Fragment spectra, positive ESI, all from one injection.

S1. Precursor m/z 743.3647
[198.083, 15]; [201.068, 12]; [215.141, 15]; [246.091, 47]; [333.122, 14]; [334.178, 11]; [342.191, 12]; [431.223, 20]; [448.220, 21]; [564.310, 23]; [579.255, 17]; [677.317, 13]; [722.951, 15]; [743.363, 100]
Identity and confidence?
Formula C40H45F3N8O3 ([M+H]+), rings plus double bonds: 21. No structure assigned. tR 283 s.
Peaks: 201.068 C6H7F2N6+ | 743.363 C40H46F3N8O3+ (precursor)

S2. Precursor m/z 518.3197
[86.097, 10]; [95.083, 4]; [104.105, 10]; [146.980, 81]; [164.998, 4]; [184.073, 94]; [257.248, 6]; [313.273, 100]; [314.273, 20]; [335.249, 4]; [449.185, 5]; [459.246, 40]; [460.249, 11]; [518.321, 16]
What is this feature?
The ion is C24H50NNaO7P+. Class: Glycerophospholipids. Confidence 1.00. tR 400 s.
Peaks: 146.980 C2H5NaO4P+ | 313.273 C19H37O3+ | 459.246 C21H41NaO7P+ | 518.321 C24H50NNaO7P+ (precursor)

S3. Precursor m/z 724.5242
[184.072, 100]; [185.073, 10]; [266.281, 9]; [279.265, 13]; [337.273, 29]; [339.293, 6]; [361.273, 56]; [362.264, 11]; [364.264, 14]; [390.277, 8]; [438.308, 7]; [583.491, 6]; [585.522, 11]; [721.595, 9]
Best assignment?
The ion is C39H76NNaO7P+. This ion alone may not settle the call. Confidence 0.97. tR 420 s.
Peaks: 279.265 C17H36NaO+ | 337.273 C21H37O3+ | 361.273 C23H37O3+ | 362.264 C20H37NNaO3+ | 390.277 C27H36NO+ | 438.308 C23H46NNaO3P+

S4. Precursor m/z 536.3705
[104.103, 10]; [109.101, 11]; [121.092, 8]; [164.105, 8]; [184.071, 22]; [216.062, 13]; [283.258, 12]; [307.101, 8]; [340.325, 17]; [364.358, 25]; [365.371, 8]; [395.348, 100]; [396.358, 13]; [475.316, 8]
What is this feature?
The ion is C27H55NO7P+. Class: Glycerophospholipids. Confidence 1.00. tR 494 s.
Peaks: 109.101 C8H13+ | 216.062 C5H15NO6P+ | 395.348 C25H47O3+ | 475.316 C25H48O6P+

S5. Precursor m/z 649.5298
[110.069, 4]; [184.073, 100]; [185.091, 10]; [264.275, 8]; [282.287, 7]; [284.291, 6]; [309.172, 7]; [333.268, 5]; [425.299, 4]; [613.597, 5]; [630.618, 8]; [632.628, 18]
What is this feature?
sphingomyelin; SM 30:0;O2; C35H73N2O6P; [M+H]+. Sum composition; the individual chains are not resolved. tR 552 s.
Peaks: 185.091 C8H13N2O3+ | 425.299 C21H46O6P+

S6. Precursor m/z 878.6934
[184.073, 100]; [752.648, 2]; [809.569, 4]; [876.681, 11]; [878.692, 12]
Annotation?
Ion C52H97NO7P+, likely [M+H]+ of C52H96NO7P; structure open. Class: Glycerophospholipids. Confidence 0.98. tR 675 s.

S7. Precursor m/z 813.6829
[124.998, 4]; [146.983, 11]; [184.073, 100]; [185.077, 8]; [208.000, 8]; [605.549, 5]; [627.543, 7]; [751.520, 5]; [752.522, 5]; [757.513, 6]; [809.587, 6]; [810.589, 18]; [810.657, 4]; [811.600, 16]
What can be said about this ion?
Ion C47H94N2O6P+, likely [M+H]+ of C47H93N2O6P; structure open. Confidence 0.90. tR 785 s.
Peaks: 124.998 C4HN2O3+ | 146.983 C4H4O4P+ | 208.000 C5H7NO6P+ | 627.543 C38H76O4P+

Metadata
Organism or sample type: Homo sapiens
Acquired on: maXis
This injection: extract: ethyl acetate and methanol; material: sputum; clinical group: cystic fibrosis; method: Bruker maXis Impact II, C18 reversed-phase LC-MS/MS
Data set: Longitudinal CF Sputum Samples
Accession: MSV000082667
